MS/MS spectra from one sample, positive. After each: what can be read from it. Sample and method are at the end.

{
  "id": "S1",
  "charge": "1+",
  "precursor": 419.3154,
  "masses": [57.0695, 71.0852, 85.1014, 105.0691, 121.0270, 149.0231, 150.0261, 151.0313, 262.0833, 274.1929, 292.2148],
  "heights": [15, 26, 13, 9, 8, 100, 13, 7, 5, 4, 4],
  "annotation": ["C4H9+", "C5H11+", "C6H13+", "", "", "C8H5O3+", "", "", "", "", ""]
}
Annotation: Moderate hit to Diisononyl phthalate, CC(C)CCCCCCOC(=O)c1ccccc1C(=O)OCCCCCCC(C)C; C26H42O4 as [M+H]+. The formula is firmer than the structure. The spectrum does not separate it from Maxacalcitol (C=C1C(=CC=C2CCCC3(C)C2CCC3C(C)OCCC(C)(C)O)CC(O)CC1O). (Benzenoids > Benzene and substituted derivatives). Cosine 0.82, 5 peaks. RT 12.4 min.

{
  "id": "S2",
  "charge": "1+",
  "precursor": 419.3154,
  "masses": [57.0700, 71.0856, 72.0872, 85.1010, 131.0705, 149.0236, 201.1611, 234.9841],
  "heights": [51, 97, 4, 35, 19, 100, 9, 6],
  "annotation": ["C4H9+", "C5H11+", "", "C6H13+", "C6H11O3+", "C8H5O3+", "", ""]
}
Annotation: The ion is best explained as C26H43O4+. RT 12.4 min.

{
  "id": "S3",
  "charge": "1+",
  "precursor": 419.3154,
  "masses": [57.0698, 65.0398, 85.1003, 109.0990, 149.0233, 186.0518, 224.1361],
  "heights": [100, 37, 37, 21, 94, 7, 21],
  "annotation": ["C4H9+", "", "C6H13+", "", "C8H5O3+", "", ""]
}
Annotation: Ion C26H43O4+, likely [M+H]+ of C26H42O4; structure open. Class: Benzene and substituted derivatives. RT 12.4 min.
Structure candidates for C26H42O4 [M+H]+, most likely first: Diisononyl phthalate, CC(C)CCCCCCOC(=O)c1ccccc1C(=O)OCCCCCCC(C)C (25%) | Bis(3,5,5-trimethylhexyl) phthalate, CC(CCOC(=O)c1ccccc1C(=O)OCCC(C)CC(C)(C)C)CC(C)(C)C (9%) | CC(C)CCCCCCCCOC(=O)c1ccccc1C(=O)OCCCCC(C)C (9%) | CC(C)CCCCCCCOC(=O)c1ccccc1C(=O)OCCCCCC(C)C (7%) | Octyl decyl phthalate, CCCCCCCCCCOC(=O)c1ccccc1C(=O)OCCCCCCCC (5%) | not listed (45%)

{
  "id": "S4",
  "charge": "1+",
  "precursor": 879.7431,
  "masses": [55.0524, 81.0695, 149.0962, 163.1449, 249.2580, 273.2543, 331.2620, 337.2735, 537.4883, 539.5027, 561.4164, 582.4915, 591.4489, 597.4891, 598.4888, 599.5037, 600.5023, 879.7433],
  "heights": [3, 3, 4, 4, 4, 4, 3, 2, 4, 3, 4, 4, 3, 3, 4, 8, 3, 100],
  "annotation": ["", "C6H9+", "C10H13O+", "", "C18H33+", "", "C22H35O2+", "C21H37O3+", "C34H65O4+", "C34H67O4+", "C34H57O6+", "", "", "C39H65O4+", "", "C39H67O4+", "", "precursor"]
}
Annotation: Ion C57H99O6+, likely [M+H]+ of C57H98O6; structure open. Class: Glycerolipids. RT 12.6 min.

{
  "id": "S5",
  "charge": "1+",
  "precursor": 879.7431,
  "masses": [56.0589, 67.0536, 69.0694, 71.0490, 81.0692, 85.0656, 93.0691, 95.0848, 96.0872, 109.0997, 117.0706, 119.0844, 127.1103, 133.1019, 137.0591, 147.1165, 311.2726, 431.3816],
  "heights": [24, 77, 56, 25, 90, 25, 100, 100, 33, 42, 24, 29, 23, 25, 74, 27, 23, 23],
  "annotation": ["", "C5H7+", "C5H9+", "C4H7O+", "C6H9+", "C5H9O+", "C7H9+", "C7H11+", "", "", "C9H9+", "", "", "C10H13+", "C8H9O2+", "C11H15+", "C23H35+", ""]
}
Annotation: Ion C57H99O6+, likely [M+H]+ of C57H98O6; structure open. RT 12.6 min.

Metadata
Organism: Tunicata
Mass spectrometer: 6545 Q-TOF LC/MS
Preparation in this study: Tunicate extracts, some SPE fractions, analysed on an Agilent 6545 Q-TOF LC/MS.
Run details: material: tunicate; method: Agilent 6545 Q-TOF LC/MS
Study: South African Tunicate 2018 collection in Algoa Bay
